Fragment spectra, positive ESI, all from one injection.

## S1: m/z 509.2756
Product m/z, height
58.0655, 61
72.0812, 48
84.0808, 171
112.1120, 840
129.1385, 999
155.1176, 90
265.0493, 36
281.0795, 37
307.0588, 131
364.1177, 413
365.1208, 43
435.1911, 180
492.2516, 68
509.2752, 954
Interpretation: C28H37N4O5+; most likely C28H36N4O5 as [M+H]+. No structure assigned. Confidence 0.98. Elutes at 66 s.
Assigned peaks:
- 58.0655 = C3H8N+
- 72.0812 = C4H10N+
- 84.0808 = C5H10N+
- 112.1120 = C7H14N+
- 129.1385 = C7H17N2+
- 155.1176 = C8H15N2O+
- 364.1177 = C21H18NO5+
- 435.1911 = C25H27N2O5+ (loss of C3H10N2)
- 509.2752 = precursor

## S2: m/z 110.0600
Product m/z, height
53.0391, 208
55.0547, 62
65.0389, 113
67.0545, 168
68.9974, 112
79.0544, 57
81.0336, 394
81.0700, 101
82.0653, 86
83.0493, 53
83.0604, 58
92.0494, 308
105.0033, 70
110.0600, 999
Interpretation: Ion formula C6H8NO+; adduct and structure open. Confidence 1.00. Elutes at 68 s.
Assigned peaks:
- 53.0391 = C4H5+ (loss of C2H3NO)
- 55.0547 = C4H7+ (loss of C2HNO)
- 65.0389 = C5H5+ (loss of CH3NO)
- 67.0545 = C5H7+ (loss of HNCO)
- 81.0336 = C5H5O+ (loss of CH3N)
- 82.0653 = C5H8N+ (loss of CO)
- 83.0493 = C5H7O+ (loss of HCN)
- 92.0494 = C6H6N+ (loss of H2O)
- 110.0600 = precursor

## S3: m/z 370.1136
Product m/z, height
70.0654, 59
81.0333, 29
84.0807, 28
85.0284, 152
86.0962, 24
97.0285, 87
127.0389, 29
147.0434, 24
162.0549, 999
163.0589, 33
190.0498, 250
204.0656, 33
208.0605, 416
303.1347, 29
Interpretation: C16H20NO9+; most likely C16H19NO9 as [M+H]+. No structure assigned. Confidence 0.98. Elutes at 68 s.
Chance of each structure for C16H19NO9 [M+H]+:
- 7-hydroxy-2-oxindole-3-acetic acid beta-glucoside, O=C(O)CC1C(=O)Nc2c(OC3OC(CO)C(O)C(O)C3O)cccc21 0.15
- not listed 0.85
Assigned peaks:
- 70.0654 = C4H8N+
- 85.0284 = C4H5O2+
- 97.0285 = C5H5O2+
- 162.0549 = C9H8NO2+
- 190.0498 = C10H8NO3+
- 208.0605 = C10H10NO4+

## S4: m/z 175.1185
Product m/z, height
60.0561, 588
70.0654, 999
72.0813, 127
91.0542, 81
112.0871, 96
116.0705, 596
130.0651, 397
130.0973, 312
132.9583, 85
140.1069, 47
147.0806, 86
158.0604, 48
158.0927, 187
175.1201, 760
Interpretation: C6H14N4O2, [M+H]+: Arginine or an isomer (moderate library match). N=C(N)NCCCC(N)C(=O)O. Elutes at 69 s.
Assigned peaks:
- 70.0654 = C4H8N+
- 72.0813 = C4H10N+
- 112.0871 = C5H10N3+ (loss of CH5NO2)
- 116.0705 = C5H10NO2+ (loss of CH5N3)
- 130.0973 = C5H12N3O+ (loss of CH3NO)
- 158.0927 = C6H12N3O2+ (loss of NH3)
- 175.1201 = precursor

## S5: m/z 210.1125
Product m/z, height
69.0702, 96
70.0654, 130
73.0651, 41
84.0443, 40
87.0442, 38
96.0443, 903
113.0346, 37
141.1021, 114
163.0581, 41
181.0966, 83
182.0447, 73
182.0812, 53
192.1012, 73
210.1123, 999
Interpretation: Ion formula C11H16NO3+; adduct and structure open. Confidence 0.95. Elutes at 70 s.
Chance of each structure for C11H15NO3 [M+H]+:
- CCC(C)C(C(=O)O)n1ccccc1=O (in silico) 0.08
- 6-(4-oxo-1-pyridinyl)hexanoic acid, O=C(O)CCCCCn1ccc(=O)cc1 0.04
- not listed 0.88
Assigned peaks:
- 69.0702 = C5H9+
- 70.0654 = C4H8N+
- 73.0651 = C4H9O+
- 84.0443 = C4H6NO+
- 87.0442 = C4H7O2+
- 96.0443 = C5H6NO+
- 182.0812 = C9H12NO3+ (loss of C2H4)
- 192.1012 = C11H14NO2+ (loss of H2O)
- 210.1123 = precursor

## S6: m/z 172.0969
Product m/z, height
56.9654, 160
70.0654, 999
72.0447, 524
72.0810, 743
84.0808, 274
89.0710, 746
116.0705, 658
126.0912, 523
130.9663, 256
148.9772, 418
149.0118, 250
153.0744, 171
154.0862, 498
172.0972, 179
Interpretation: C8H14NO3+; most likely C8H13NO3 as [M+H]+. No structure assigned. Confidence 0.91. Elutes at 71 s.
Chance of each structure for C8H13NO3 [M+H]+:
- 1-propanoylproline, CCC(=O)N1CCCC1C(=O)O 0.14
- not listed 0.86
Assigned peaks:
- 70.0654 = C4H8N+
- 72.0447 = C3H6NO+
- 72.0810 = C4H10N+
- 84.0808 = C5H10N+ (loss of C3H4O3)
- 116.0705 = C5H10NO2+ (loss of C3H4O)
- 126.0912 = C7H12NO+ (loss of CH2O2)
- 154.0862 = C8H12NO2+ (loss of H2O)
- 172.0972 = precursor

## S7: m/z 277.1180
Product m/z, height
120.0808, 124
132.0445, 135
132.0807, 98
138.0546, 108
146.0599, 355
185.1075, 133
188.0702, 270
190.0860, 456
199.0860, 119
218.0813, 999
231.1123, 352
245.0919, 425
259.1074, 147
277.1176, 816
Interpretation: C14H17N2O4+; most likely C14H16N2O4 as [M+H]+. No structure assigned. Confidence 0.97. Elutes at 72 s.
Assigned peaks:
- 120.0808 = C8H10N+
- 132.0445 = C8H6NO+
- 132.0807 = C9H10N+
- 138.0546 = C7H8NO2+
- 146.0599 = C9H8NO+
- 185.1075 = C12H13N2+ (loss of C2H4O4)
- 188.0702 = C11H10NO2+ (loss of C3H7NO2)
- 190.0860 = C11H12NO2+ (loss of C3H5NO2)
- 199.0860 = C12H11N2O+ (loss of C2H6O3)
- 218.0813 = C12H12NO3+ (loss of C2H5NO)
- 231.1123 = C13H15N2O2+ (loss of CH2O2)
- 245.0919 = C13H13N2O3+ (loss of CH4O)
- 259.1074 = C14H15N2O3+ (loss of H2O)
- 277.1176 = precursor

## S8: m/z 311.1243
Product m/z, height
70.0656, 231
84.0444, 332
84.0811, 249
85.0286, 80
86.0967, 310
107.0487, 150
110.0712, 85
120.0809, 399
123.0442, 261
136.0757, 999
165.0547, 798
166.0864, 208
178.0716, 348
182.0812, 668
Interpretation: Tentative: Glutamyltyrosine (C14H18N2O6, [M+H]+), NC(CCC(O)=NC(Cc1ccc(O)cc1)C(=O)O)C(=O)O, or a close isomer. Could also be alpha-Glutamyl-Tyrosine (NC(CCC(=O)O)C(=O)NC(Cc1ccc(O)cc1)C(=O)O). Elutes at 73 s.
Assigned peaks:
- 84.0444 = C4H6NO+
- 123.0442 = C7H7O2+
- 136.0757 = C8H10NO+
- 165.0547 = C9H9O3+
- 182.0812 = C9H12NO3+

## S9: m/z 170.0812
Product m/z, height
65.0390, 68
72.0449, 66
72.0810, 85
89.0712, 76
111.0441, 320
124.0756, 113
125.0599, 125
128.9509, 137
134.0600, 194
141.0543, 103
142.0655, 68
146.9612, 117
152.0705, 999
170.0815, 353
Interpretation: C8H12NO3+; most likely C8H11NO3 as [M+H]+. No structure assigned. Confidence 0.76. Elutes at 74 s.
Chance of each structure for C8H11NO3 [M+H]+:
- Norepinephrine, NCC(O)c1ccc(O)c(O)c1 0.08
- pyridoxine, Cc1ncc(CO)c(CO)c1O 0.05
- 4-[(R)-hydroxy(methylamino)methyl]benzene-1,2-diol, CNC(O)c1ccc(O)c(O)c1 0.04
- not listed 0.83
Assigned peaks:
- 65.0390 = C5H5+
- 72.0449 = C3H6NO+ (loss of C5H6O2)
- 72.0810 = C4H10N+ (loss of C4H2O3)
- 111.0441 = C6H7O2+ (loss of C2H5NO)
- 124.0756 = C7H10NO+ (loss of CH2O2)
- 125.0599 = C7H9O2+ (loss of CH3NO)
- 134.0600 = C8H8NO+ (loss of 2 H2O)
- 141.0543 = C7H9O3+ (loss of CH3N)
- 152.0705 = C8H10NO2+ (loss of H2O)
- 170.0815 = precursor

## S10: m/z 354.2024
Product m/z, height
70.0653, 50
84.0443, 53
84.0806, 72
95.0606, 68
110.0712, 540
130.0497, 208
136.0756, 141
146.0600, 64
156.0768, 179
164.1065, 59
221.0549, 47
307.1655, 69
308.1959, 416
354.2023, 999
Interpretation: C17H28N3O5+; most likely C17H27N3O5 as [M+H]+. No structure assigned. Confidence 0.85. Elutes at 78 s.
Chance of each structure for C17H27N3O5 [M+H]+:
- O=C(O)CCCCCCCCCC(=O)NC(Cc1cnc[nH]1)C(=O)O (in silico) 0.18
- CCCCCC1OC(O)CC1n1cnc(CC(NC(C)=O)C(=O)O)c1 0.03
- not listed 0.79
Assigned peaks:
- 70.0653 = C4H8N+
- 84.0443 = C4H6NO+
- 84.0806 = C5H10N+
- 95.0606 = C5H7N2+
- 110.0712 = C5H8N3+
- 130.0497 = C5H8NO3+
- 136.0756 = C8H10NO+
- 146.0600 = C9H8NO+
- 156.0768 = C6H10N3O2+
- 164.1065 = C10H14NO+
- 307.1655 = C16H23N2O4+ (loss of CH5NO)
- 308.1959 = C16H26N3O3+ (loss of CH2O2)
- 354.2023 = precursor

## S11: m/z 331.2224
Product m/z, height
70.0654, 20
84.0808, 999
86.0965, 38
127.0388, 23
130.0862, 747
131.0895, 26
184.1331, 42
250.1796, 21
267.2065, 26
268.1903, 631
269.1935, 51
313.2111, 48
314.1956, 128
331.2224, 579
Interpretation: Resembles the [M+H]+ spectrum of Lys-C8:0 (CCCCCCCC(=O)NC(CCCCN)C(=O)O, m/z 273.2173); the precursor differs by +C2H2O2. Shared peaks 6, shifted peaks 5. Likely C16H30N2O5, observed as [M+H]+. The scaffold is a hypothesis. Elutes at 79 s.
Assigned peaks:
- 70.0654 = C4H8N+
- 84.0808 = C5H10N+
- 86.0965 = C5H12N+
- 130.0862 = C6H12NO2+
- 184.1331 = C10H18NO2+
- 268.1903 = C15H26NO3+ (loss of CH5NO2)
- 313.2111 = C16H29N2O4+ (loss of H2O)
- 314.1956 = C16H28NO5+ (loss of NH3)
- 331.2224 = precursor

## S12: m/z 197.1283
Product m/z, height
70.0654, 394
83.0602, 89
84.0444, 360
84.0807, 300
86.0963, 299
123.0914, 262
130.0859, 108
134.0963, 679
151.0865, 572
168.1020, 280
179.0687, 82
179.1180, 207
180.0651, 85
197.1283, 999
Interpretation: Ion formula C10H17N2O2+; adduct and structure open. Confidence 0.98. Elutes at 79 s.
Assigned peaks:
- 70.0654 = C4H8N+
- 83.0602 = C4H7N2+
- 84.0444 = C4H6NO+
- 84.0807 = C5H10N+
- 86.0963 = C5H12N+
- 123.0914 = C7H11N2+ (loss of C3H6O2)
- 130.0859 = C6H12NO2+ (loss of C4H5N)
- 134.0963 = C9H12N+ (loss of CH5NO2)
- 151.0865 = C8H11N2O+ (loss of C2H6O)
- 168.1020 = C9H14NO2+ (loss of CH3N)
- 179.1180 = C10H15N2O+ (loss of H2O)
- 197.1283 = precursor

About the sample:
Source given for the study: C57BL/6N
Mass spectrometer: Q Exactive
Preparation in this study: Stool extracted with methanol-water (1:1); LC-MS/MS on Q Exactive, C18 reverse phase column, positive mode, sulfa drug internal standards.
Latitude and longitude as deposited: 42.06 N, 87.67 W
Extract: methanol-water (1:1)
Time: necropsy
Material: control food
Method: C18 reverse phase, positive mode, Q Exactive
Title: ONR Primary - Stool
Repository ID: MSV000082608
